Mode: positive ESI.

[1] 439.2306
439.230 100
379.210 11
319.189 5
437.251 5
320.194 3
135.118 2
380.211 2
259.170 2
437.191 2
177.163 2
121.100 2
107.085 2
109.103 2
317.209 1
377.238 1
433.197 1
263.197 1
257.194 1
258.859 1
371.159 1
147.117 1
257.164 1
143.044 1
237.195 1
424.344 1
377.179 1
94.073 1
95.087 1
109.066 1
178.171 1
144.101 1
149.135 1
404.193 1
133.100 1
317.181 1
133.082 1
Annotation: Ion C21H36NaO8+, likely [M+Na]+ of C21H36O8; structure open. Observed at 343 s.
Peak assignments: 439.230 C21H36NaO8+ (precursor); 263.197 C15H28NaO2+ loss of C6H8O6; 177.163 C13H21+; 147.117 C11H15+; 107.085 C8H11+

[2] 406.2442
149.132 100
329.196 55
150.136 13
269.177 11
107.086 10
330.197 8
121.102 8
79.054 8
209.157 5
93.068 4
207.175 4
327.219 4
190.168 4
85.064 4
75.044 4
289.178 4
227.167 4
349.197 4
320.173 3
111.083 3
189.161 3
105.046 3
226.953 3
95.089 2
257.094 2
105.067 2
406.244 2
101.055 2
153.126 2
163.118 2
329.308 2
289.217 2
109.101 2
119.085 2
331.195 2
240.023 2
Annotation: Ion C19H36NO8+, likely [M+NH4]+ of C19H32O8; structure open. Observed at 314 s.
Peak assignments: 406.244 C19H36NO8+ (precursor); 329.196 C17H29O6+ loss of C2H7NO2; 269.177 C18H23NO+•; 149.132 C11H17+; 107.086 C8H11+; 85.064 C5H9O+; 79.054 C6H7+; 75.044 C3H7O2+

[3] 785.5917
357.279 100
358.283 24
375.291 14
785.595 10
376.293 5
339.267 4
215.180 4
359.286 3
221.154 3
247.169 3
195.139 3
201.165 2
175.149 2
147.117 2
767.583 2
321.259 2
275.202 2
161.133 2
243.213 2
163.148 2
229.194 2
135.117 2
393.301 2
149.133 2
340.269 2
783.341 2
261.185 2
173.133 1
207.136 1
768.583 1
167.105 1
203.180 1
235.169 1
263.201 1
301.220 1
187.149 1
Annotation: Ion formula C48H81O8+; adduct and structure open. Observed at 323 s.
Peak assignments: 785.595 C48H81O8+ (precursor); 375.291 C24H39O3+; 357.279 C24H37O2+; 339.267 C24H35O+

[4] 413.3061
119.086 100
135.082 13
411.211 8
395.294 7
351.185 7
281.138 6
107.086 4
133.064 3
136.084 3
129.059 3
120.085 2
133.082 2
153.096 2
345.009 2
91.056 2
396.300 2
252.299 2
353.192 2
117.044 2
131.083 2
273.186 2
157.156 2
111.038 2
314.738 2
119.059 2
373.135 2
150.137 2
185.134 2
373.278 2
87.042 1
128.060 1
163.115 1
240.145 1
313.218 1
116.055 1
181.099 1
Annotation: Ion formula C27H41O3+; adduct and structure open. Observed at 312 s.
Peak assignments: 395.294 C27H39O2+ loss of H2O; 119.086 C9H11+; 107.086 C8H11+

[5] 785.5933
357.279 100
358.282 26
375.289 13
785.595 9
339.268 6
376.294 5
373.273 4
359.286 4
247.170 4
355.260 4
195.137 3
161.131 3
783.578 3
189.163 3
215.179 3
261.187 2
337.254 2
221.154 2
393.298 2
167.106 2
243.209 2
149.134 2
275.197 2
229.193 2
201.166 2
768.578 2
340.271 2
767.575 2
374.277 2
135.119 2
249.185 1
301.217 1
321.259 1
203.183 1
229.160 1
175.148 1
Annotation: Ion formula C48H81O8+; adduct and structure open. Observed at 324 s.
Peak assignments: 785.595 C48H81O8+ (precursor); 375.289 C24H39O3+; 373.273 C24H37O3+; 357.279 C24H37O2+; 339.268 C24H35O+; 247.170 C16H23O2+

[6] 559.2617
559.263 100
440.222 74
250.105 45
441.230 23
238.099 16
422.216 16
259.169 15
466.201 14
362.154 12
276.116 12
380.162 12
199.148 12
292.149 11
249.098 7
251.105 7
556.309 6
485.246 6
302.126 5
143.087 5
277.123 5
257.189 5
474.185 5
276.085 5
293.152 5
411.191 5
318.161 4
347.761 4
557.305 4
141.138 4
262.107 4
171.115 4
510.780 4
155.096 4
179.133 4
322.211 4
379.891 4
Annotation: Ion C33H36FN2O5+, likely [M+H]+ of C33H35FN2O5; structure open. Class: Pyrroles. Observed at 316 s.
Peak assignments: 559.263 C33H36FN2O5+ (precursor); 474.185 C32H25FNO2+ loss of CH11NO3; 422.216 C29H27FN2+•; 411.191 C23H27N2O5+ loss of C10H9F; 380.162 C26H22NO2+ loss of C7H14FNO3; 292.149 C20H19FN+; 276.116 C19H15FN+; 276.085 C14H14NO5+; 171.115 C13H15+; 143.087 C8H12FO+; 141.138 C8H17N2+

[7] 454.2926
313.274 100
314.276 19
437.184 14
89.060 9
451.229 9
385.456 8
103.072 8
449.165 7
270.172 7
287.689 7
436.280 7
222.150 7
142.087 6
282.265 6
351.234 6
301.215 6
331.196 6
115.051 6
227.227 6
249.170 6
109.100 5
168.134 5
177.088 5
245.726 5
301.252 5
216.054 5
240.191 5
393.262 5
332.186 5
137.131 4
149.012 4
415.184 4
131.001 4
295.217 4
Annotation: [M+H]+ of LPE 16:0, C21H44NO7P (rule-based lipid annotation). Observed at 344 s.
Peak assignments: 436.280 C21H43NO6P+ loss of H2O; 313.274 C19H37O3+ loss of C2H8NO4P; 301.215 C20H29O2+ loss of CH16NO5P; 222.150 C13H20NO2+; 89.060 C4H9O2+

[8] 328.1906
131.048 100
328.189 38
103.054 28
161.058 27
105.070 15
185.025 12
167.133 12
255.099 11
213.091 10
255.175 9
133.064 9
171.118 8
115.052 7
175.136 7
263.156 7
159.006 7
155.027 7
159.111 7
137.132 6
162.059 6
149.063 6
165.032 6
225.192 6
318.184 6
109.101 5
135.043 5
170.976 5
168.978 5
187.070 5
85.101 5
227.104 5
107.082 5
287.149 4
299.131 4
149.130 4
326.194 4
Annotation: Ion formula C20H26NO3+; adduct and structure open. Observed at 342 s.
Peak assignments: 328.189 C20H26NO3+ (precursor); 255.175 C18H23O+ loss of C2H3NO2; 213.091 C14H13O2+ loss of C6H13NO; 161.058 C10H9O2+ loss of C10H17NO; 137.132 C10H17+ loss of C10H9NO3; 135.043 C8H7O2+ loss of C12H19NO; 133.064 C9H9O+ loss of C11H17NO2; 131.048 C9H7O+ loss of C11H19NO2; 109.101 C8H13+; 105.070 C8H9+; 103.054 C8H7+; 85.101 C6H13+

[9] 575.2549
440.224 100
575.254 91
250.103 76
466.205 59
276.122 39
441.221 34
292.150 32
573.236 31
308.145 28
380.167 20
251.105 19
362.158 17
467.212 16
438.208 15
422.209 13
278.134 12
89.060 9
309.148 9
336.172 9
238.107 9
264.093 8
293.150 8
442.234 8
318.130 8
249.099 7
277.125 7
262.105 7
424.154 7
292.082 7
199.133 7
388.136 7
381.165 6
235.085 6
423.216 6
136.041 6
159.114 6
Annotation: [M+H]+ of C33H35FN2O6: para-Hydroxyatorvastatin, CC(C)c1c(C(=O)Nc2ccc(O)cc2)c(-c2ccccc2)c(-c2ccc(F)cc2)n1CCC(O)CC(O)CC(=O)O, or an isomer much like it. Class: Pyrroles. Observed at 307 s.
Candidates for C33H35FN2O6 [M+H]+, with the chance of each: para-Hydroxyatorvastatin, CC(C)c1c(C(=O)Nc2ccc(O)cc2)c(-c2ccccc2)c(-c2ccc(F)cc2)n1CCC(O)CC(O)CC(=O)O 0.40; ortho-Hydroxyatorvastatin, CC(C)c1c(C(=O)Nc2ccccc2O)c(-c2ccccc2)c(-c2ccc(F)cc2)n1CCC(O)CC(O)CC(=O)O 0.12; other 0.48
Peak assignments: 575.254 C33H36FN2O6+ (precursor); 467.212 C30H28FN2O2+ loss of C3H8O4; 466.205 C30H27FN2O2+•; 441.221 C30H30FO2+ loss of C3H6N2O4; 388.136 C24H19FNO3+ loss of C9H17NO3; 362.158 C19H24NO6+; 318.130 C21H17FNO+; 292.150 C20H19FN+; 292.082 C14H14NO6+; 278.134 C19H17FN+; 250.103 C17H13FN+; 199.133 C11H19O3+; 136.041 C4H7FNO3+

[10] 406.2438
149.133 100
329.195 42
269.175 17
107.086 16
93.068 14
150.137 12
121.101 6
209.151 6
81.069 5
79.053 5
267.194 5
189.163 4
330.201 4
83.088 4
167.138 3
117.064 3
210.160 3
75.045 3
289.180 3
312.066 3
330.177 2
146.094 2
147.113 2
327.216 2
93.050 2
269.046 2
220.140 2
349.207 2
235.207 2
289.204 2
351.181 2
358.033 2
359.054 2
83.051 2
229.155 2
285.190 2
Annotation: Ion C19H36NO8+, likely [M+NH4]+ of C19H32O8; structure open. Observed at 315 s.
Peak assignments: 329.195 C17H29O6+ loss of C2H7NO2; 269.175 C15H25O4+ loss of C4H11NO4; 267.194 C16H27O3+ loss of C3H9NO5; 189.163 C14H21+; 149.133 C11H17+; 121.101 C9H13+; 81.069 C6H9+

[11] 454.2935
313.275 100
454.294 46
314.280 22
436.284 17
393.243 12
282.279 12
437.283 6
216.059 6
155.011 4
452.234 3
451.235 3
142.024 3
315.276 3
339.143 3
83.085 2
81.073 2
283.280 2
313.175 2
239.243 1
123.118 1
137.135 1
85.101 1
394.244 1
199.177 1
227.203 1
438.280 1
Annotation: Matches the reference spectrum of LPE 16:0: C21H44NO7P, ion [M+H]+. Observed at 349 s.
Peak assignments: 454.294 C21H45NO7P+ (precursor); 282.279 C18H36NO+ loss of C3H9O6P

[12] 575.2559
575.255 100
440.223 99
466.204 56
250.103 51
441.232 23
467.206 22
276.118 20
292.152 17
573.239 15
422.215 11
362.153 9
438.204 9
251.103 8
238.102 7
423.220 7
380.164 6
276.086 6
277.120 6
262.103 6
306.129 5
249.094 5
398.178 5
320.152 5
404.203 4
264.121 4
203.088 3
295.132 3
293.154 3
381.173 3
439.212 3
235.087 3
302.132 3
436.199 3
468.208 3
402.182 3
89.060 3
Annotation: [M+H]+ of C33H35FN2O6: para-Hydroxyatorvastatin, CC(C)c1c(C(=O)Nc2ccc(O)cc2)c(-c2ccccc2)c(-c2ccc(F)cc2)n1CCC(O)CC(O)CC(=O)O, or an isomer much like it. Observed at 308 s.
Candidates for C33H35FN2O6 [M+H]+, with the chance of each: para-Hydroxyatorvastatin, CC(C)c1c(C(=O)Nc2ccc(O)cc2)c(-c2ccccc2)c(-c2ccc(F)cc2)n1CCC(O)CC(O)CC(=O)O 0.41; ortho-Hydroxyatorvastatin, CC(C)c1c(C(=O)Nc2ccccc2O)c(-c2ccccc2)c(-c2ccc(F)cc2)n1CCC(O)CC(O)CC(=O)O 0.12; other 0.47
Peak assignments: 575.255 C33H36FN2O6+ (precursor); 438.204 C29H28NO3+ loss of C4H8FNO3; 422.215 C29H27FN2+•; 404.203 C26H27FNO2+ loss of C7H9NO4; 276.118 C19H15FN+; 264.121 C14H18NO4+; 262.103 C18H13FN+; 250.103 C17H13FN+; 238.102 C16H13FN+

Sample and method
Organism or sample type: Homo sapiens
Mass spectrometer: maXis
Study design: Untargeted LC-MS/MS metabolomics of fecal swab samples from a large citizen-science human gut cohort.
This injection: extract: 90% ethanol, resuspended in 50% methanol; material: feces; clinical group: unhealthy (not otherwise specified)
Study: AmericanGut3K dataset
MassIVE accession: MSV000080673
